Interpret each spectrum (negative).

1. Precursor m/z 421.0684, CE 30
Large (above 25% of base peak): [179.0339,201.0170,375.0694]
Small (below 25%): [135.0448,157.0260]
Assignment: Unassigned. RT 82 s.

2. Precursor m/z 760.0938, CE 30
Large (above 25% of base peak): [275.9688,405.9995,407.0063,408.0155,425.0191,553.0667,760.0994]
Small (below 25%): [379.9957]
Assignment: No confident match or formula. RT 85 s.

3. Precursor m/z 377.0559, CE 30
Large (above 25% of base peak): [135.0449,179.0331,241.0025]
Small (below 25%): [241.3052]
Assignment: Composition C14H17O10S-; not identified further. Class: Organooxygen compounds. RT 204 s.

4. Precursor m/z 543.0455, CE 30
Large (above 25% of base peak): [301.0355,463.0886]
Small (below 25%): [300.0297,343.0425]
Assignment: Ion C21H19O15S-, likely [M-H]- of C21H20O15S; structure open. Class: Flavonoids. RT 207 s.

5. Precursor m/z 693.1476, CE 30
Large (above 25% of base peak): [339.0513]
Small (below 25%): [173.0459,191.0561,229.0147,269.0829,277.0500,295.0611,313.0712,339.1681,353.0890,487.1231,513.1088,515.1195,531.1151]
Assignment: Ion C34H29O16-, likely [M-H]- of C34H30O16; structure open. RT 229 s.

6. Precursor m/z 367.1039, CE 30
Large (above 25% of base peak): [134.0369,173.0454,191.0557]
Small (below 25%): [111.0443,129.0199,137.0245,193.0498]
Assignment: Composition C17H19O9-; not identified further. Class: Organooxygen compounds. RT 219 s.

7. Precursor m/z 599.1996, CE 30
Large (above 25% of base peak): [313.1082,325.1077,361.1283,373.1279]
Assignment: Ion C27H35O15-, likely [M+HCOO]- of C26H34O13; structure open. RT 199 s.

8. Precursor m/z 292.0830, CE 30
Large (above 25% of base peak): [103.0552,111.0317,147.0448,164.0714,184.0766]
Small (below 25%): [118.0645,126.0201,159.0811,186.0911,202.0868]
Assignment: Fragments: 184.0766 C12H10NO-, 164.0714 C9H10NO2-, 147.0448 C9H7O2-. Ion C14H14NO6-, likely [M-H]- of C14H15NO6; structure open. Class: Carboxylic acids and derivatives. RT 216 s.
Ranked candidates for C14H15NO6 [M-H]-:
O=C(CCC(=O)C(=O)O)NC(Cc1ccccc1)C(=O)O (in silico) 19%
O=C(O)CCC(=O)C(=O)NC(Cc1ccccc1)C(=O)O (in silico) 4%
other 77%

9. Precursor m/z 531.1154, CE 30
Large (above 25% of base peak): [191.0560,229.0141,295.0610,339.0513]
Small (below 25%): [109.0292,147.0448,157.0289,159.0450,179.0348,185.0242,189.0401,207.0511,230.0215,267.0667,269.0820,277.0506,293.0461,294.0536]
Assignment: Peaks explained: 339.0513 C18H11O7-, 295.0610 C17H11O5-. Composition C25H23O13-; not identified further. RT 218 s.

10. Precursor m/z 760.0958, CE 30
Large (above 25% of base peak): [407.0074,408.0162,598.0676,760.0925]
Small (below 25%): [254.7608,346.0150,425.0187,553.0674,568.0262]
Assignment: Unassigned. RT 197 s.

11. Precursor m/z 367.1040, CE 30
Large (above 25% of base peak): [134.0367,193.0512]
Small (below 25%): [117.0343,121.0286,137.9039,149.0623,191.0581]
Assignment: 3-O-Feruloylquinic acid, C17H20O9, [M-H]-, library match (level 2). SMILES COc1cc(C=CC(=O)OC2CC(O)(C(=O)O)CC(O)C2O)ccc1O. Belongs to Organooxygen compounds. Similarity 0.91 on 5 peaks. RT 198 s.

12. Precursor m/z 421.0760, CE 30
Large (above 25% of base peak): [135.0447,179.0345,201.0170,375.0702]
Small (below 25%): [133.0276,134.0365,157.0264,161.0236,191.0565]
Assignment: Composition C17H18NaO11-; not identified further. Class: Cinnamic acids and derivatives. Another ion of the same compound would help confirm this. RT 182 s.

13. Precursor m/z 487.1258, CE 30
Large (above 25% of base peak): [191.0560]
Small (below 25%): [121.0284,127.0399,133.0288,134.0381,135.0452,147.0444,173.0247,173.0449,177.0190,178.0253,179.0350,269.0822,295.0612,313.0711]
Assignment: Composition C24H23O11-; not identified further. Possibly formed in the source. RT 218 s.

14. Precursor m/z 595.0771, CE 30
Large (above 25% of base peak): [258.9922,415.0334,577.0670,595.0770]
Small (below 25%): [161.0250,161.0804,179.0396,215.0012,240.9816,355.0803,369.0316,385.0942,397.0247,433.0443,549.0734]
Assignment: Composition C25H23O15S-; not identified further. Class: Organooxygen compounds. RT 222 s.

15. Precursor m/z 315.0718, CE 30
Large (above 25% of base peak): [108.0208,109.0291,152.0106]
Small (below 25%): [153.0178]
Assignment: Ion C13H15O9-, likely [M-H]- of C13H16O9; structure open. Class: Organooxygen compounds. RT 66 s.
Ranked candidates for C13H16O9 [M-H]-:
gentisic acid 5-O-beta-glucoside, O=C(O)c1cc(OC2OC(CO)C(O)C(O)C2O)ccc1O 15%
Protocatechuic acid 4-O-beta-glucoside, O=C(O)c1ccc(OC2OC(CO)C(O)C(O)C2O)c(O)c1 4%
2,3-dihydroxybenzoic acid 3-O-glucoside, O=C(O)c1cccc(OC2OC(CO)C(O)C(O)C2O)c1O 3%
2,5-dihydroxybenzoic acid 2-O-glucoside, O=C(O)c1cc(O)ccc1OC1OC(CO)C(O)C(O)C1O 3%
other 75%

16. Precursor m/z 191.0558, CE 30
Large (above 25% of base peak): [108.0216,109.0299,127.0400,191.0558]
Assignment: Composition C7H11O6-; not identified further. Possibly formed in the source. RT 192 s.

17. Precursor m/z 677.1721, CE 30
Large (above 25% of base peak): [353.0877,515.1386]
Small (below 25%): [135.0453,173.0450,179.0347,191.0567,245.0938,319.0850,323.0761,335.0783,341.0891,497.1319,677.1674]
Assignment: Fragments: 515.1386 C22H27O14-, 353.0877 C16H17O9-. Ion C31H33O17-, likely [M-H]- of C31H34O17; structure open. Class: Organooxygen compounds. RT 224 s.
Ranked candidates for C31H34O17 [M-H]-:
O=C(C=Cc1ccc(O)c(O)c1)OC1CC(O)(C(=O)O)CC(O)C1OC(=O)C=Cc1ccc(OC2OC(CO)C(O)C(O)C2O)c(O)c1 16%
O=C(C=Cc1ccc(OC2OC(CO)C(O)C(O)C2O)c(O)c1)OC1CC(OC(=O)C=Cc2ccc(O)c(O)c2)(C(=O)O)CC(O)C1O 4%
other 80%

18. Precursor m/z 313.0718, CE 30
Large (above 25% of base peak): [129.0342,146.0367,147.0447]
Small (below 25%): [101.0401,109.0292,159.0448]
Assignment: Composition C17H13O6-; not identified further. RT 214 s.

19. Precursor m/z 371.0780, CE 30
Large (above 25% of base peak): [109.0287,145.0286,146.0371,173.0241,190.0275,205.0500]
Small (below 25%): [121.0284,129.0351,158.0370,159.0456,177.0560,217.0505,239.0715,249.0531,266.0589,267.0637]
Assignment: Ion C19H15O8-, likely [M-H]- of C19H16O8; structure open. RT 231 s.
Ranked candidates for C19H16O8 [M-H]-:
COC(=O)C1OC(=O)C(=Cc2ccc(O)c(O)c2)C1c1ccc(O)c(O)c1 7%
COC(=O)C1C(=Cc2ccc(O)c(O)c2)C(=O)OC1c1ccc(O)c(O)c1 (in silico) 7%
other 86%

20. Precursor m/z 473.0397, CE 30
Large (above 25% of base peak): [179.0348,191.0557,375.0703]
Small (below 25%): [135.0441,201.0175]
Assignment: Not annotated. RT 90 s.

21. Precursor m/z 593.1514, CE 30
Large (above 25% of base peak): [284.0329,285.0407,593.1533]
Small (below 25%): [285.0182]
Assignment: Composition C27H29O15-; not identified further. Class: Flavonoids. RT 237 s.

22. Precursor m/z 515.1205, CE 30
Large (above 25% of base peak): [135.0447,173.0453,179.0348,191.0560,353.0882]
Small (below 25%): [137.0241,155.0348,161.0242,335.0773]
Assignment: Composition C25H23O12-; not identified further. Class: Organooxygen compounds. Possibly formed in the source. RT 231 s.

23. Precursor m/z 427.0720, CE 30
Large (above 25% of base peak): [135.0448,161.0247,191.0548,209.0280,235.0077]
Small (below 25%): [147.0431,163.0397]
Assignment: Composition C18H19O10S-; not identified further. RT 210 s.

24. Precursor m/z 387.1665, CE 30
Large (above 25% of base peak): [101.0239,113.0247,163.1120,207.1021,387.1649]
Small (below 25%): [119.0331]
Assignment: Ion C18H27O9-, likely [M-H]- of C18H28O9; structure open. Class: Fatty Acyls. RT 223 s.
Ranked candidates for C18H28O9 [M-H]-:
12:4+3O fatty acyl hexoside, O=C(O)CC1CCC(=O)C1CC=CCCOC1OC(CO)C(O)C(O)C1O 7%
beta-Glucopyranosyl-11-hydroxyjasmonic acid, CC(C=CCC1C(=O)CCC1CC(=O)O)OC1OC(CO)C(O)C(O)C1O 5%
CC=CC(CC1C(=O)CCC1CC(=O)O)OC1OC(CO)C(O)C(O)C1O 4%
other 84%

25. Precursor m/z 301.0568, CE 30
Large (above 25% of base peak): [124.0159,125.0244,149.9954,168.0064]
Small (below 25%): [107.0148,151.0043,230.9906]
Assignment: Ion C12H13O9-, likely [M-H]- of C12H14O9; structure open. RT 72 s.

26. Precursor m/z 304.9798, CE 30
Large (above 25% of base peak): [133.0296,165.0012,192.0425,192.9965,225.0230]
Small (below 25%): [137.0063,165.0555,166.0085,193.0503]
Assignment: Ion C10H9O7S2-, likely [M-H]- of C10H10O7S2; structure open. RT 237 s.

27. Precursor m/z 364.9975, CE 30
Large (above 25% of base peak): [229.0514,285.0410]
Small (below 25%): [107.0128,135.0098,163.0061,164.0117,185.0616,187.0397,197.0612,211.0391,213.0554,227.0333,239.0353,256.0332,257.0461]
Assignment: Assigned ions: 285.0410 C15H9O6-, 213.0554 C13H9O3-, 211.0391 C13H7O3-, 197.0612 C13H9O2-. Ion C15H9O9S-, likely [M-H]- of C15H10O9S; structure open. Class: Flavonoids. RT 234 s.
Ranked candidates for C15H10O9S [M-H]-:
Kaempferol 3-O-sulfate, O=c1c(OS(=O)(=O)O)c(-c2ccc(O)cc2)oc2cc(O)cc(O)c12 18%
O=c1c(O)c(-c2ccc(O)cc2)oc2cc(O)cc(OS(=O)(=O)O)c12 (in silico) 3%
other 79%

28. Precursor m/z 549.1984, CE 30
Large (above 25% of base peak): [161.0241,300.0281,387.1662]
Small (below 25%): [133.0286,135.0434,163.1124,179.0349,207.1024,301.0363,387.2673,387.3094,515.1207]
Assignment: Composition C27H33O12-; not identified further. RT 235 s.

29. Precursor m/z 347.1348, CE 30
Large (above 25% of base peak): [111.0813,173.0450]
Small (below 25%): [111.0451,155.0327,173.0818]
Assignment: Composition C15H23O9-; not identified further. RT 221 s.

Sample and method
Species: Ipomoea batatas
Acquired on: Shimadzu LCMS-9030
Strain: Jane
Method: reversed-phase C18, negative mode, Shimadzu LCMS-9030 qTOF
Extract: 80% methanol
Material: leaves
Sample metadata: number: 4; chromatography: Reversed phase; Shim pack Velox C18 (100 x 2.1 mm, 2.7 um)
Study: Metabolomic profiles of sweet potato (Ipomoea batatas) cultivars: Insights into biochemical differences
Repository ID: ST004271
